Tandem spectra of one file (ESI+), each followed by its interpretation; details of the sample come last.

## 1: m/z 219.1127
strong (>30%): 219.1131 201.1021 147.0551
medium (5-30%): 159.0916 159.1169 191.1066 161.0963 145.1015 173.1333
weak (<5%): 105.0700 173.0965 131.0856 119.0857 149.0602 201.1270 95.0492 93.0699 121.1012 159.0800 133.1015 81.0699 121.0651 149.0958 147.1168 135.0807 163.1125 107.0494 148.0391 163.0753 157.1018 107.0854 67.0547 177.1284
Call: Likely formula C12H14N2O2 ([M+H]+, ion C12H15N2O2+). Observed at 2.6 min.
Peaks:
105.0700 C8H9+
119.0857 C9H11+
131.0856 C10H11+
147.0551 C8H7N2O+
159.0916 C10H11N2+
201.1021 C12H13N2O+
219.1131 C12H15N2O2+ (precursor)
Possible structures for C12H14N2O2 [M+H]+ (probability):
CCC1(C)Cc2[nH]c(=O)c(C#N)cc2CO1 45%
CC(C)C1Cc2[nH]c(=O)c(C#N)cc2CO1 15%
CCCC1Cc2[nH]c(=O)c(C#N)cc2CO1 11%
O=C1Nc2ccccc2C2CC(O)CCN12 5%
something else 24%

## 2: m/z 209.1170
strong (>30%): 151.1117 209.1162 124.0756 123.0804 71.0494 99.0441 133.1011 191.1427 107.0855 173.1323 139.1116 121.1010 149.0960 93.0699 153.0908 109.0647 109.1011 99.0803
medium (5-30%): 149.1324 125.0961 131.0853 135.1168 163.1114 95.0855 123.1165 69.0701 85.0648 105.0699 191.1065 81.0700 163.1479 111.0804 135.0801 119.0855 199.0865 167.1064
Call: The ion is C12H17O3+. Observed at 2.6 min.
Peaks:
69.0701 C5H9+
71.0494 C4H7O+
81.0700 C6H9+
85.0648 C5H9O+
93.0699 C7H9+
95.0855 C7H11+
99.0441 C5H7O2+
99.0803 C6H11O+
105.0699 C8H9+
107.0855 C8H11+
109.0647 C7H9O+
109.1011 C8H13+
111.0804 C7H11O+
119.0855 C9H11+
123.0804 C8H11O+
123.1165 C9H15+
125.0961 C8H13O+
131.0853 C10H11+
135.0801 C9H11O+
139.1116 C9H15O+
149.0960 C10H13O+
151.1117 C10H15O+
153.0908 C9H13O2+
163.1114 C11H15O+
167.1064 C10H15O2+
191.1065 C12H15O2+
209.1162 C12H17O3+ (precursor)

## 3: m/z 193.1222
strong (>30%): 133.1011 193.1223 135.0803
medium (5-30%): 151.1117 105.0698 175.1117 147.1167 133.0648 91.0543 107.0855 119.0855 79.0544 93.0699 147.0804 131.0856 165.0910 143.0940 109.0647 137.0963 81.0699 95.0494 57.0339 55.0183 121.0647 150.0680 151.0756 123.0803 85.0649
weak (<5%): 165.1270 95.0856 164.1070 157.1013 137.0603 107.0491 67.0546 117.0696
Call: The ion is C12H17O2+. Observed at 2.6 min.
Peaks:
55.0183 C3H3O+
57.0339 C3H5O+
79.0544 C6H7+
81.0699 C6H9+
85.0649 C5H9O+
91.0543 C7H7+
93.0699 C7H9+
95.0494 C6H7O+
95.0856 C7H11+
105.0698 C8H9+
107.0491 C7H7O+
107.0855 C8H11+
109.0647 C7H9O+
119.0855 C9H11+
121.0647 C8H9O+
123.0803 C8H11O+
131.0856 C10H11+
133.0648 C9H9O+
135.0803 C9H11O+
137.0603 C8H9O2+
137.0963 C9H13O+
147.0804 C10H11O+
151.0756 C9H11O2+
151.1117 C10H15O+
157.1013 C12H13+
165.0910 C10H13O2+
165.1270 C11H17O+
175.1117 C12H15O+
193.1223 C12H17O2+ (precursor)

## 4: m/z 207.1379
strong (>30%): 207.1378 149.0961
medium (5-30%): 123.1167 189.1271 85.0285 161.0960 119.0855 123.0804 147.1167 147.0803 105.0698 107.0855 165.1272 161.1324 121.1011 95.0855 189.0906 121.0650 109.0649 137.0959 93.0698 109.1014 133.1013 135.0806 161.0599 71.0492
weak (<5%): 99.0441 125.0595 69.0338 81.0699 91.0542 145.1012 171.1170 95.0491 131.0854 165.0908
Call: The ion is C13H19O2+. Observed at 2.6 min.
Peaks:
69.0338 C4H5O+
71.0492 C4H7O+
81.0699 C6H9+
85.0285 C4H5O2+
91.0542 C7H7+
93.0698 C7H9+
95.0491 C6H7O+
95.0855 C7H11+
99.0441 C5H7O2+
105.0698 C8H9+
107.0855 C8H11+
109.0649 C7H9O+
109.1014 C8H13+
119.0855 C9H11+
121.0650 C8H9O+
123.0804 C8H11O+
123.1167 C9H15+
125.0595 C7H9O2+
131.0854 C10H11+
135.0806 C9H11O+
137.0959 C9H13O+
147.0803 C10H11O+
149.0961 C10H13O+
161.0960 C11H13O+
161.1324 C12H17+
165.0908 C10H13O2+
165.1272 C11H17O+
171.1170 C13H15+
189.1271 C13H17O+
207.1378 C13H19O2+ (precursor)

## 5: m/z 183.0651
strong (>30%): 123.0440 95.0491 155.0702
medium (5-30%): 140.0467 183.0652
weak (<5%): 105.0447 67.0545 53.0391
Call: C9H10O4, seen as [M+H]+. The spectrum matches Syringaldehyde, COc1cc(C=O)cc(OC)c1O (MSI level 2). Isomers are not excluded. Class: Benzenoids / Phenols. Observed at 2.7 min.
Peaks:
53.0391 C4H5+
67.0545 C5H7+
95.0491 C6H7O+
123.0440 C7H7O2+
140.0467 C7H8O3+•
155.0702 C8H11O3+
183.0652 C9H11O4+ (precursor)

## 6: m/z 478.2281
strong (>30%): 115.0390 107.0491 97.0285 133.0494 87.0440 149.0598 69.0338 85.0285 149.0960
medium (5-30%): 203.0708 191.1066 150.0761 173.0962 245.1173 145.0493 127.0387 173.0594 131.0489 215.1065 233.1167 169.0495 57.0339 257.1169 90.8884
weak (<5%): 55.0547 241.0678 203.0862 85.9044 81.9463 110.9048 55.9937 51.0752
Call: Level 2: C21H32O11 | [M+NH4]+ | CC(CCc1ccc(O)cc1)OC1OC(COC2OCC(O)(CO)C2O)C(O)C(O)C1O A positional isomer or stereoisomer could give the same spectrum. Compound class: Fatty Acyls. Observed at 2.7 min.
Peaks:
55.0547 C4H7+
57.0339 C3H5O+
69.0338 C4H5O+
85.0285 C4H5O2+
87.0440 C4H7O2+
97.0285 C5H5O2+
107.0491 C7H7O+
115.0390 C5H7O3+
127.0387 C6H7O3+
131.0489 C9H7O+
133.0494 C5H9O4+
145.0493 C6H9O4+
149.0598 C9H9O2+
149.0960 C10H13O+
150.0761 C5H12NO4+
169.0495 C8H9O4+
173.0594 C11H9O2+
173.0962 C12H13O+
191.1066 C12H15O2+
203.0708 C12H11O3+
215.1065 C14H15O2+
233.1167 C14H17O3+
245.1173 C15H17O3+

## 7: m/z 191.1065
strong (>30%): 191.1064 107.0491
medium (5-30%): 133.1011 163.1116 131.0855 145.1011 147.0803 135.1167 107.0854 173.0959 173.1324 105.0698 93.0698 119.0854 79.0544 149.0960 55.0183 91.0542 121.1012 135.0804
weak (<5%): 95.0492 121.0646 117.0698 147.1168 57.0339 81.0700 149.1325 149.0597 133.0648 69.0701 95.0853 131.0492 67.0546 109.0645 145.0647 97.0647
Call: The ion is C12H15O2+. Observed at 2.7 min.
Peaks:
55.0183 C3H3O+
57.0339 C3H5O+
69.0701 C5H9+
79.0544 C6H7+
81.0700 C6H9+
91.0542 C7H7+
93.0698 C7H9+
95.0492 C6H7O+
95.0853 C7H11+
105.0698 C8H9+
107.0491 C7H7O+
107.0854 C8H11+
117.0698 C9H9+
119.0854 C9H11+
121.0646 C8H9O+
131.0855 C10H11+
133.0648 C9H9O+
135.0804 C9H11O+
147.0803 C10H11O+
149.0597 C9H9O2+
149.0960 C10H13O+
163.1116 C11H15O+
173.0959 C12H13O+
191.1064 C12H15O2+ (precursor)

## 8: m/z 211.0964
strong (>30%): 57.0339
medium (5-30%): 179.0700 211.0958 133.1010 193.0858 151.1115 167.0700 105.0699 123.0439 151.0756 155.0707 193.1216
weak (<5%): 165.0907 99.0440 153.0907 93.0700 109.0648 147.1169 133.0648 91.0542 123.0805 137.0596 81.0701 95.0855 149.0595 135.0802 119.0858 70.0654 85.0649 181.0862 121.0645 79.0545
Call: The ion is C11H15O4+. Observed at 2.7 min.
Peaks:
57.0339 C3H5O+
99.0440 C5H7O2+
105.0699 C8H9+
123.0439 C7H7O2+
151.0756 C9H11O2+
155.0707 C8H11O3+
165.0907 C10H13O2+
167.0700 C9H11O3+
179.0700 C10H11O3+
193.0858 C11H13O3+
211.0958 C11H15O4+ (precursor)

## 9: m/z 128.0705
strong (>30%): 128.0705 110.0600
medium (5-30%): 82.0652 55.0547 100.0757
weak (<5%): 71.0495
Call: The ion is C6H10NO2+. Observed at 2.7 min.
Peaks:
55.0547 C4H7+
71.0495 C4H7O+
82.0652 C5H8N+
100.0757 C5H10NO+
110.0600 C6H8NO+
128.0705 C6H10NO2+ (precursor)

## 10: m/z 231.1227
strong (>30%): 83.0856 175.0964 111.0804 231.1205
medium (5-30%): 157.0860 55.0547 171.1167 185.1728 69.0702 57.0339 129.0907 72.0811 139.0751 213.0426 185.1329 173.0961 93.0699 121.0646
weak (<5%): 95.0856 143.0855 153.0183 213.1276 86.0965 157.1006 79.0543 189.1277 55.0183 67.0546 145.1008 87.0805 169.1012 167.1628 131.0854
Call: The ion is C11H19O5+. Observed at 2.7 min.
Peaks:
55.0547 C4H7+
57.0339 C3H5O+
69.0702 C5H9+
83.0856 C6H11+
93.0699 C7H9+
95.0856 C7H11+
111.0804 C7H11O+
121.0646 C8H9O+
129.0907 C7H13O2+
139.0751 C8H11O2+
157.0860 C8H13O3+
175.0964 C8H15O4+
231.1205 C11H19O5+ (precursor)
Possible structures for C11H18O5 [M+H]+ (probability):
8-(oxiran-2-ylmethoxy)-8-oxooctanoic acid, O=C(O)CCCCCCC(=O)OCC1CO1 20%
something else 80%

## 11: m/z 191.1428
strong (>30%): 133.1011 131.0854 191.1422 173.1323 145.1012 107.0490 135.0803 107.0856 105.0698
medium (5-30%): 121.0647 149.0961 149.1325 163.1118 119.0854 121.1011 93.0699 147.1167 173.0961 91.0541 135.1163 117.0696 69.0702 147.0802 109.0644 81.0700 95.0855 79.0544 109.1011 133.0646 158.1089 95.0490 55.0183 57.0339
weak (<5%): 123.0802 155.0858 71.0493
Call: The ion is C13H19O+. Observed at 2.7 min.
Peaks:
55.0183 C3H3O+
57.0339 C3H5O+
69.0702 C5H9+
71.0493 C4H7O+
79.0544 C6H7+
81.0700 C6H9+
91.0541 C7H7+
93.0699 C7H9+
95.0490 C6H7O+
95.0855 C7H11+
105.0698 C8H9+
107.0490 C7H7O+
107.0856 C8H11+
109.0644 C7H9O+
109.1011 C8H13+
117.0696 C9H9+
119.0854 C9H11+
121.0647 C8H9O+
123.0802 C8H11O+
131.0854 C10H11+
133.0646 C9H9O+
135.0803 C9H11O+
147.0802 C10H11O+
149.0961 C10H13O+
149.1325 C11H17+
163.1118 C11H15O+
173.1323 C13H17+
191.1422 C13H19O+ (precursor)

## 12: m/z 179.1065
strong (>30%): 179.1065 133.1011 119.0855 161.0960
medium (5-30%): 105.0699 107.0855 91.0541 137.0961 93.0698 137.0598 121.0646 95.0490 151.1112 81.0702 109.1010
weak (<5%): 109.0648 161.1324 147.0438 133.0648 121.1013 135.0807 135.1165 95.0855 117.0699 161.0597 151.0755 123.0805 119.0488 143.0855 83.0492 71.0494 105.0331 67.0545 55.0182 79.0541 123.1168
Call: The ion is C11H15O2+. Observed at 2.8 min.
Peaks:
81.0702 C6H9+
91.0541 C7H7+
93.0698 C7H9+
95.0490 C6H7O+
105.0699 C8H9+
107.0855 C8H11+
109.0648 C7H9O+
109.1010 C8H13+
119.0855 C9H11+
121.0646 C8H9O+
133.0648 C9H9O+
137.0598 C8H9O2+
137.0961 C9H13O+
151.1112 C10H15O+
161.0960 C11H13O+
179.1065 C11H15O2+ (precursor)

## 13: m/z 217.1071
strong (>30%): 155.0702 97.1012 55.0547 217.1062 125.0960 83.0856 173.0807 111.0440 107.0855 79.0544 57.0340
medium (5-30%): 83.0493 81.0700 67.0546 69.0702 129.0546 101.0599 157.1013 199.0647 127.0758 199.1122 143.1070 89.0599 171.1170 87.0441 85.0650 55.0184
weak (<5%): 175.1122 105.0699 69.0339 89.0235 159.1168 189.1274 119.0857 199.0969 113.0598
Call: Tentative composition C10H17O5+. Observed at 2.8 min.
Peaks:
55.0184 C3H3O+
55.0547 C4H7+
57.0340 C3H5O+
67.0546 C5H7+
69.0339 C4H5O+
69.0702 C5H9+
79.0544 C6H7+
81.0700 C6H9+
83.0493 C5H7O+
83.0856 C6H11+
85.0650 C5H9O+
87.0441 C4H7O2+
89.0235 C3H5O3+
89.0599 C4H9O2+
97.1012 C7H13+
101.0599 C5H9O2+
105.0699 C8H9+
107.0855 C8H11+
111.0440 C6H7O2+
125.0960 C8H13O+
127.0758 C7H11O2+
129.0546 C6H9O3+
143.1070 C8H15O2+
155.0702 C8H11O3+
173.0807 C8H13O4+
217.1062 C10H17O5+ (precursor)
Possible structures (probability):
Lactone G (AA-DEG), O=C1CCCCC(=O)OCCOCCO1 as [M+H]+ 9%
bis(2-hydroxyethyl) hexanedioate, O=C(CCCCC(=O)OCCO)OCCO as [M+H-H2O]+ 4%
something else 87%

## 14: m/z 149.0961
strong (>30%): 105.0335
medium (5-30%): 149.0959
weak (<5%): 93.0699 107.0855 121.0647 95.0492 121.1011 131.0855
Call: The ion is C10H13O+. Observed at 2.8 min.
Peaks:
93.0699 C7H9+
105.0335 C7H5O+
149.0959 C10H13O+ (precursor)

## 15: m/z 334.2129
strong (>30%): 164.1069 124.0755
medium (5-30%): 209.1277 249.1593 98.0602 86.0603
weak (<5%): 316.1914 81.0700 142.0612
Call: Likely formula C18H27N3O3 ([M+H]+, ion C18H28N3O3+). Observed at 2.9 min.
Peaks:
86.0603 C4H8NO+
98.0602 C5H8NO+
124.0755 C7H10NO+
164.1069 C10H14NO+
209.1277 C11H17N2O2+
249.1593 C14H21N2O2+
Possible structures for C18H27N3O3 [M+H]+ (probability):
O=C1CCCN1C=CCC(CCN1CCCC1=O)N1CCCC1=O (in silico) 7%
O=C1CCCN1C1CC(N2CCCC2=O)CC(N2CCCC2=O)C1 (in silico) 3%
something else 90%

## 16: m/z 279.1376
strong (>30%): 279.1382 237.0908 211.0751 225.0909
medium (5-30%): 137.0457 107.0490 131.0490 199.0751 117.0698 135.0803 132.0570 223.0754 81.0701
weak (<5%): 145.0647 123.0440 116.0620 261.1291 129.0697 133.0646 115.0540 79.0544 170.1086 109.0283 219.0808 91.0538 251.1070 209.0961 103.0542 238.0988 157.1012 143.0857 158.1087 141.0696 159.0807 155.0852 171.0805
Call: The ion is C19H19O2+. Observed at 2.9 min.
Peaks:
79.0544 C6H7+
81.0701 C6H9+
91.0538 C7H7+
103.0542 C8H7+
107.0490 C7H7O+
109.0283 C6H5O2+
115.0540 C9H7+
117.0698 C9H9+
123.0440 C7H7O2+
129.0697 C10H9+
131.0490 C9H7O+
132.0570 C9H8O+•
133.0646 C9H9O+
135.0803 C9H11O+
141.0696 C11H9+
143.0857 C11H11+
145.0647 C10H9O+
157.1012 C12H13+
199.0751 C13H11O2+
209.0961 C15H13O+
211.0751 C14H11O2+
219.0808 C16H11O+
223.0754 C15H11O2+
225.0909 C15H13O2+
237.0908 C16H13O2+
251.1070 C17H15O2+
279.1382 C19H19O2+ (precursor)

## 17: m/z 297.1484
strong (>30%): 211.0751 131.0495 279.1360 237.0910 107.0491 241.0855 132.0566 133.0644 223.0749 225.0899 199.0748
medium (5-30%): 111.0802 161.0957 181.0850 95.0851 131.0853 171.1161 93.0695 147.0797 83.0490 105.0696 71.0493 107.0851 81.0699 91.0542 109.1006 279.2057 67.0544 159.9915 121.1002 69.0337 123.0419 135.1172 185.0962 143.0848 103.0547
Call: Likely formula C19H20O3 ([M+H]+, ion C19H21O3+). Observed at 2.9 min.
Peaks:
67.0544 C5H7+
69.0337 C4H5O+
71.0493 C4H7O+
81.0699 C6H9+
83.0490 C5H7O+
91.0542 C7H7+
93.0695 C7H9+
95.0851 C7H11+
103.0547 C8H7+
105.0696 C8H9+
107.0491 C7H7O+
107.0851 C8H11+
109.1006 C8H13+
111.0802 C7H11O+
131.0495 C9H7O+
131.0853 C10H11+
132.0566 C9H8O+•
133.0644 C9H9O+
143.0848 C11H11+
147.0797 C10H11O+
161.0957 C11H13O+
171.1161 C13H15+
181.0850 C10H13O3+
185.0962 C13H13O+
199.0748 C13H11O2+
211.0751 C14H11O2+
223.0749 C15H11O2+
237.0910 C16H13O2+
241.0855 C15H13O3+

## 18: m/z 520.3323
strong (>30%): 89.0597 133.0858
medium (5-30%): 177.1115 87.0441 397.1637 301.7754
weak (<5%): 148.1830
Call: undecaethylene glycol, OCCOCCOCCOCCOCCOCCOCCOCCOCCOCCOCCO; C22H46O12, [M+NH4]+. No standard was run. Class: Organooxygen compounds. Observed at 2.9 min.
Peaks:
87.0441 C4H7O2+
89.0597 C4H9O2+ from *CCOCCO
177.1115 C8H17O4+ from *CCOCCOCCOCCO
Possible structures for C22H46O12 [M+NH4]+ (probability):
undecaethylene glycol, OCCOCCOCCOCCOCCOCCOCCOCCOCCOCCOCCO 95%
something else 5%

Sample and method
Source given for the study: environmental samples
Acquired on: Q Exactive
Preparation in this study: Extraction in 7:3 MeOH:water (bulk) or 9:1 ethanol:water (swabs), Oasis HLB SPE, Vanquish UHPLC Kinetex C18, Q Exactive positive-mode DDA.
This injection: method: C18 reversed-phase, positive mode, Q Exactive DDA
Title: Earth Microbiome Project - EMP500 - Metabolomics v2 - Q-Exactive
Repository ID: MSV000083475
